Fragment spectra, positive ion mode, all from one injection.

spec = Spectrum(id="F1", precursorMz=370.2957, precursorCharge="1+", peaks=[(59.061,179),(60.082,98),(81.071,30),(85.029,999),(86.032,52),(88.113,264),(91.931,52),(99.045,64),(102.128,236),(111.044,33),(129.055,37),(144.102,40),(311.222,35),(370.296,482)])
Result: acylcarnitine; CAR 14:1; C21H39NO4; [M+H]+. Double-bond position and branching are not determined. Eluted at 2.3 min.
Peaks:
- m/z 60.082 C3H10N+
- m/z 85.029 C4H5O2+
- m/z 88.113 C5H14N+
- m/z 99.045 C5H7O2+
- m/z 102.128 C6H16N+
- m/z 144.102 C7H14NO2+
- m/z 370.296 C21H40NO4+ (precursor)

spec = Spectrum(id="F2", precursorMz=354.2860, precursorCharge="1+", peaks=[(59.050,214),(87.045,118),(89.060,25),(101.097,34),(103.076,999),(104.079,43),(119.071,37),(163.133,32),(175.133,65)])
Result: Ion C17H40NO6+, likely [M+NH4]+ of C17H36O6; structure open. Eluted at 2.4 min.
Ranked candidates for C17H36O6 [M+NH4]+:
- CCCCOCCOCCOCOCCOCCOCCCC: 42%
- none of these: 58%
Peaks:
- m/z 59.050 C3H7O+
- m/z 87.045 C4H7O2+
- m/z 103.076 C5H11O2+
- m/z 175.133 C9H19O3+ loss of C8H21NO3

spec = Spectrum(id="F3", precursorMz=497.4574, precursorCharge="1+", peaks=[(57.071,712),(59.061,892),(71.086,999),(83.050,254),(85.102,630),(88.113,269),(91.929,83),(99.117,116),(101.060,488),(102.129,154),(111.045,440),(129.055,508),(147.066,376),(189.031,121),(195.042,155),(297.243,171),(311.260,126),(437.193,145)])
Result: The ion is C31H61O4+. Eluted at 2.3 min.
Peaks:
- m/z 57.071 C4H9+
- m/z 71.086 C5H11+
- m/z 83.050 C5H7O+
- m/z 85.102 C6H13+
- m/z 99.117 C7H15+
- m/z 101.060 C5H9O2+
- m/z 111.045 C6H7O2+
- m/z 129.055 C6H9O3+
- m/z 147.066 C6H11O4+
- m/z 297.243 C18H33O3+
- m/z 311.260 C19H35O3+ loss of C12H26O

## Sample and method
Species: Homo sapiens
MS platform: Q-Exactive
Preparation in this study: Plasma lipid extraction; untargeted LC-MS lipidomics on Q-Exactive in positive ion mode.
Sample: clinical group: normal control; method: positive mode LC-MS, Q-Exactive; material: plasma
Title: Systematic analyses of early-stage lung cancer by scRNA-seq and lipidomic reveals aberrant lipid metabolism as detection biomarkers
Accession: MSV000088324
